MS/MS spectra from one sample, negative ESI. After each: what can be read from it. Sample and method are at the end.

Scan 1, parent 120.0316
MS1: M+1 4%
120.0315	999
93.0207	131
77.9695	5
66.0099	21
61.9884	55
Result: Composition C4H2N5-; not identified further. Confidence 1.00. Retention time: 553 s. CE 33.

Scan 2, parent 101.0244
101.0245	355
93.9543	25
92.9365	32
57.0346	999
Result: Composition C4H5O3-; not identified further. Confidence 1.00. Retention time: 553 s. CE 33.
Peaks:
- 57.0346 = C3H5O- (loss of CO2)
- 101.0245 = C4H5O3- (precursor)

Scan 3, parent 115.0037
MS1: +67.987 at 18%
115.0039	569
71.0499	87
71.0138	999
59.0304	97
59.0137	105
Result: Composition C4H3O4-; not identified further. Confidence 1.00. Retention time: 554 s. CE 33.
Peaks:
- 59.0137 = C2H3O2- (loss of C2O2)
- 71.0138 = C3H3O2- (loss of CO2)
- 115.0039 = C4H3O4- (precursor)

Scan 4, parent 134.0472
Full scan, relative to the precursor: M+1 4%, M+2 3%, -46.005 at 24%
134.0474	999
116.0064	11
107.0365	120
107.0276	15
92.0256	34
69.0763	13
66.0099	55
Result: Composition C5H4N5-; not identified further. Confidence 1.00. Retention time: 558 s. CE 33.
Peaks:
- 92.0256 = C4H2N3- (loss of CH2N2)
- 107.0365 = C4H3N4- (loss of HCN)
- 134.0474 = C5H4N5- (precursor)

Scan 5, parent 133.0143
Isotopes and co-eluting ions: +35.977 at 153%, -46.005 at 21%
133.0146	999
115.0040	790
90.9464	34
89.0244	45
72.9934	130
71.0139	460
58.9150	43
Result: Composition C4H5O5-; not identified further. Confidence 1.00. Retention time: 558 s. CE 33.
Peaks:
- 71.0139 = C3H3O2- (loss of CH2O3)
- 72.9934 = C2HO3- (loss of C2H4O2)
- 89.0244 = C3H5O3- (loss of CO2)
- 115.0040 = C4H3O4- (loss of H2O)
- 133.0146 = C4H5O5- (precursor)

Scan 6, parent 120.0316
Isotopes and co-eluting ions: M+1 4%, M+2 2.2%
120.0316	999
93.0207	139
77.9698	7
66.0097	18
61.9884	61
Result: Composition C4H2N5-; not identified further. Confidence 1.00. Retention time: 558 s. CE 33.

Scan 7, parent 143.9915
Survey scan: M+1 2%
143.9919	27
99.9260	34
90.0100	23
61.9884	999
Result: No annotation. Retention time: 558 s. CE 33.

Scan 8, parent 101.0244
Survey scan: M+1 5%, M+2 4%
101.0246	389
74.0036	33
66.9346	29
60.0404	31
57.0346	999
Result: Composition C4H5O3-; not identified further. Confidence 1.00. Retention time: 559 s. CE 33.
Peaks:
- 57.0346 = C3H5O- (loss of CO2)
- 101.0246 = C4H5O3- (precursor)

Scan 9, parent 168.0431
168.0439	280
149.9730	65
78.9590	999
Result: Ion C4H11NO4P-, likely [M-H]- of C4H12NO4P; structure open. Confidence 0.93. Retention time: 560 s. CE 33.
Chance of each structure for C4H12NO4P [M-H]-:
- Demanyl phosphate, CN(C)CCOP(=O)(O)O (0.16)
- 3-aminobutan-2-yl dihydrogen phosphate, CC(N)C(C)OP(=O)(O)O (0.05)
- none of these (0.79)
Peaks:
- 78.9590 = O3P- (loss of C4H11NO)
- 168.0439 = C4H11NO4P- (precursor)

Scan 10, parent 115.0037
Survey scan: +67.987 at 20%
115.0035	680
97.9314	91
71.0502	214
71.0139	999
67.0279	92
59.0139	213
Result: Composition C4H3O4-; not identified further. Confidence 1.00. Retention time: 562 s. CE 33.
Peaks:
- 59.0139 = C2H3O2- (loss of C2O2)
- 71.0139 = C3H3O2- (loss of CO2)
- 115.0035 = C4H3O4- (precursor)

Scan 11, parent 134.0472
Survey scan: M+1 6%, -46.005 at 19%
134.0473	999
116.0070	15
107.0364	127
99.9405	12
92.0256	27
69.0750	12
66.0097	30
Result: Composition C5H4N5-; not identified further. Confidence 1.00. Retention time: 563 s. CE 33.
Peaks:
- 92.0256 = C4H2N3- (loss of CH2N2)
- 107.0364 = C4H3N4- (loss of HCN)
- 134.0473 = C5H4N5- (precursor)

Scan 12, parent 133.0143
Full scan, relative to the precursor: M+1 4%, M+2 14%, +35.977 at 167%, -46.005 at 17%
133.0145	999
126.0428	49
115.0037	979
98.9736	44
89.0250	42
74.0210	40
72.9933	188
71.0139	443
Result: Composition C4H5O5-; not identified further. Confidence 1.00. Retention time: 564 s. CE 33.
Peaks:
- 71.0139 = C3H3O2- (loss of CH2O3)
- 72.9933 = C2HO3- (loss of C2H4O2)
- 89.0250 = C3H5O3- (loss of CO2)
- 115.0037 = C4H3O4- (loss of H2O)
- 133.0145 = C4H5O5- (precursor)

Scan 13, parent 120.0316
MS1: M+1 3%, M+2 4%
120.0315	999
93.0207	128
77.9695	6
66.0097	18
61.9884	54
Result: Composition C4H2N5-; not identified further. Confidence 1.00. Retention time: 564 s. CE 33.

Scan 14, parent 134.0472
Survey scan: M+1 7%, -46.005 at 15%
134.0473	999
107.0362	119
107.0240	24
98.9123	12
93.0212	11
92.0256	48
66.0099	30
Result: Composition C5H4N5-; not identified further. Confidence 1.00. Retention time: 568 s. CE 33.
Peaks:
- 92.0256 = C4H2N3- (loss of CH2N2)
- 107.0362 = C4H3N4- (loss of HCN)
- 134.0473 = C5H4N5- (precursor)

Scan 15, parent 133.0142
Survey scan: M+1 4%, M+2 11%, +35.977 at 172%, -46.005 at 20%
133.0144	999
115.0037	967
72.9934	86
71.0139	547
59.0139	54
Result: Composition C4H5O5-; not identified further. Confidence 1.00. Retention time: 569 s. CE 33.
Peaks:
- 59.0139 = C2H3O2- (loss of C2H2O3)
- 71.0139 = C3H3O2- (loss of CH2O3)
- 72.9934 = C2HO3- (loss of C2H4O2)
- 115.0037 = C4H3O4- (loss of H2O)
- 133.0144 = C4H5O5- (precursor)

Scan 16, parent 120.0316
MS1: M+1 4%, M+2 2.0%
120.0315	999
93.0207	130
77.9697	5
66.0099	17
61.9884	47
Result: Composition C4H2N5-; not identified further. Confidence 1.00. Retention time: 570 s. CE 33.

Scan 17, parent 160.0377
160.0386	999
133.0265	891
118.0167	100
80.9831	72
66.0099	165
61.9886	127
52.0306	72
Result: Composition C5H2N7-; not identified further. Confidence 1.00. Retention time: 570 s. CE 33.

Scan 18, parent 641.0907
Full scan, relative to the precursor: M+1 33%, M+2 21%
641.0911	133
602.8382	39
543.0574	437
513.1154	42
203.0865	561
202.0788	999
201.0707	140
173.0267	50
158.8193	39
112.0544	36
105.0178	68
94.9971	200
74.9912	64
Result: No annotation. Retention time: 573 s. CE 33.

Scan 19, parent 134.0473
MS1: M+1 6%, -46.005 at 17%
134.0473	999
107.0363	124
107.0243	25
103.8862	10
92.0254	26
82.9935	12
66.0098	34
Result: Composition C5H4N5-; not identified further. Confidence 1.00. Retention time: 574 s. CE 33.
Peaks:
- 92.0254 = C4H2N3- (loss of CH2N2)
- 107.0363 = C4H3N4- (loss of HCN)
- 134.0473 = C5H4N5- (precursor)

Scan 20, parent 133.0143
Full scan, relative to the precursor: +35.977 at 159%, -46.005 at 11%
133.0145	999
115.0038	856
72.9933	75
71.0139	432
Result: Composition C4H5O5-; not identified further. Confidence 1.00. Retention time: 575 s. CE 33.
Peaks:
- 71.0139 = C3H3O2- (loss of CH2O3)
- 72.9933 = C2HO3- (loss of C2H4O2)
- 115.0038 = C4H3O4- (loss of H2O)
- 133.0145 = C4H5O5- (precursor)

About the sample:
MS platform: Thermo Orbitrap Exploris 120
This injection: run type: pooled QC; chromatography: HILIC; ACQUITY UPLC BEH Amide (150 x 2.1 mm, 1.7 μm); material: Colon
Data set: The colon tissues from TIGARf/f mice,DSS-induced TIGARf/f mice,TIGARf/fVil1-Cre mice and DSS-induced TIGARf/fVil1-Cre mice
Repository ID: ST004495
